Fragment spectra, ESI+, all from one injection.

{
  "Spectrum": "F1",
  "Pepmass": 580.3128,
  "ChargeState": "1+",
  "peak_list": [[70.065, 1.000, "C4H8N+"], [120.081, 0.227, "C8H10N+"], [217.133, 0.115, "C13H17N2O+"], [263.139, 0.046, "C14H19N2O3+"], [268.133, 0.135, "C17H18NO2+"], [269.152, 0.048], [365.186, 0.116, "C22H25N2O3+"], [411.191, 0.049, "C23H27N2O5+"], [416.218, 0.063, "C22H30N3O5+"], [434.207, 0.064, "C25H28N3O4+"], [465.202, 0.102, "C26H29N2O6+"], [535.292, 0.086, "C30H39N4O5+"], [562.254, 0.113], [563.286, 0.100, "C31H39N4O6+"]]
}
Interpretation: C31H42N5O6+; most likely C31H38N4O6 as [M+NH4]+. No structure assigned. Class: Peptidomimetics. RT = 5.7 min

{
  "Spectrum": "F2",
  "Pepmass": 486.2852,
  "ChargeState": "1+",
  "peak_list": [[125.096, 0.063, "C8H13O+"], [133.101, 0.057, "C10H13+"], [146.060, 0.175, "C9H8NO+"], [172.039, 0.435, "C10H6NO2+"], [190.050, 1.000, "C10H8NO3+"], [191.053, 0.053], [259.206, 0.154, "C18H27O+"], [287.200, 0.082, "C19H27O2+"], [390.071, 0.244], [446.134, 0.200], [450.264, 0.142, "C28H36NO4+"], [468.274, 0.581, "C28H38NO5+"], [469.278, 0.108], [486.285, 0.681, "C28H40NO6+ (precursor)"]]
}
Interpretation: Best ion formula, uncertain: C28H40NO6+. RT = 5.8 min

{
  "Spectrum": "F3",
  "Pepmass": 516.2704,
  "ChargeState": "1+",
  "peak_list": [[70.065, 1.000, "C4H8N+"], [116.071, 0.183, "C5H10NO2+"], [120.081, 0.173, "C8H10N+"], [142.086, 0.531, "C7H12NO2+"], [220.133, 0.229, "C13H18NO2+"], [248.128, 0.175, "C14H18NO3+"], [317.186, 0.362, "C18H25N2O3+"], [348.180, 0.242, "C19H26NO5+"], [363.191, 0.240, "C19H27N2O5+"], [391.223, 0.075, "C21H31N2O5+"], [419.217, 0.189, "C22H31N2O6+"], [488.275, 0.338, "C26H38N3O6+"], [489.278, 0.057], [516.269, 0.210, "C27H38N3O7+ (precursor)"]]
}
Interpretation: C27H38N3O7+; most likely C27H37N3O7 as [M+H]+. No structure assigned. RT = 5.8 min.
Possible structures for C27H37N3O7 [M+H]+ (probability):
- CC1NC(=O)C(C(C)C)OC(=O)C(Cc2ccccc2)NC(=O)C(C(C)C)OC(=O)C2CCCN2C1=O (in silico) 0.18
- something else 0.82

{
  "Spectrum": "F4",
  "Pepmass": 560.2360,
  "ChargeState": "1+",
  "peak_list": [[112.037, 0.023, "C3H7NNaO2+"], [193.058, 0.036, "C7H10N2NaO3+"], [194.079, 0.021, "C8H13NNaO3+"], [265.116, 0.118, "C11H18N2NaO4+"], [318.110, 0.025, "C18H17NNaO3+"], [341.110, 0.074, "C16H18N2NaO5+"], [357.105, 0.014, "C16H18N2NaO6+"], [369.142, 0.018, "C18H22N2NaO5+"], [413.168, 0.098, "C20H26N2NaO6+"], [418.162, 0.021], [440.179, 0.042, "C21H27N3NaO6+"], [488.179, 0.053, "C25H27N3NaO6+"], [489.198, 0.035, "C26H30N2NaO6+"], [560.236, 1.000, "C29H35N3NaO7+ (precursor)"]]
}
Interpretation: C29H35N3NaO7+; most likely C29H35N3O7 as [M+Na]+. No structure assigned. Class: Peptidomimetics. RT = 5.9 min

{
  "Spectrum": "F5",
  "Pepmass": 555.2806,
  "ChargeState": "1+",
  "peak_list": [[70.065, 0.504, "C4H8N+"], [120.081, 0.500, "C8H10N+"], [172.097, 0.253, "C8H14NO3+"], [268.133, 1.000, "C17H18NO2+"], [269.137, 0.101], [296.128, 0.439, "C18H18NO3+"], [339.170, 0.337, "C20H23N2O3+"], [365.186, 0.135, "C22H25N2O3+"], [396.180, 0.584, "C23H26NO5+"], [439.222, 0.235, "C25H31N2O5+"], [467.217, 0.718, "C26H31N2O6+"], [468.221, 0.122], [510.260, 0.419, "C28H36N3O6+"], [538.255, 0.268, "C29H36N3O7+"]]
}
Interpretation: C29H39N4O7+; most likely C29H35N3O7 as [M+NH4]+. No structure assigned. Class: Peptidomimetics. Another ion of the same compound would help confirm this. RT = 5.9 min

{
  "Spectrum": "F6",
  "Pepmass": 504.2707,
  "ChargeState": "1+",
  "peak_list": [[70.065, 0.425, "C4H8N+"], [86.096, 0.460, "C5H12N+"], [144.102, 0.096, "C7H14NO2+"], [172.097, 0.323, "C8H14NO3+"], [234.149, 1.000, "C14H20NO2+"], [243.134, 0.146, "C11H19N2O4+"], [262.144, 0.466, "C15H20NO3+"], [305.186, 0.288, "C17H25N2O3+"], [331.201, 0.104, "C19H27N2O3+"], [362.196, 0.651, "C20H28NO5+"], [363.199, 0.090], [405.238, 0.232, "C22H33N2O5+"], [433.233, 0.449, "C23H33N2O6+"], [476.275, 0.315, "C25H38N3O6+"]]
}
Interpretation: C26H38N3O7+; most likely C26H37N3O7 as [M+H]+. No structure assigned. Class: Peptidomimetics. RT = 5.9 min

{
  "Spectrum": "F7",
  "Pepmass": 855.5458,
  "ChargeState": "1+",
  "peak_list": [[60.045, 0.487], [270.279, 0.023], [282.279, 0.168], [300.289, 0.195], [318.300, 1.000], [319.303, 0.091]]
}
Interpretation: Not annotated. RT = 5.9 min

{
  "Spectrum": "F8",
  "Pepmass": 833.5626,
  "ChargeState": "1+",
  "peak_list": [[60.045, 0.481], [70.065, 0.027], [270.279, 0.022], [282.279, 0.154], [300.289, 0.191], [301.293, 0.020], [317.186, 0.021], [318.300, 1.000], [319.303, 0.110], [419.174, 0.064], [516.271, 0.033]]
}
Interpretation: No confident match or formula. RT = 5.9 min

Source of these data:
Species: Alternaria
Instrument: Q Exactive
Extract: ethyl acetate
Material: fungal culture extract
Time: 3 weeks
Method: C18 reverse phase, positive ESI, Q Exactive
Dataset: Chemical and Genetic Fungal Diversity
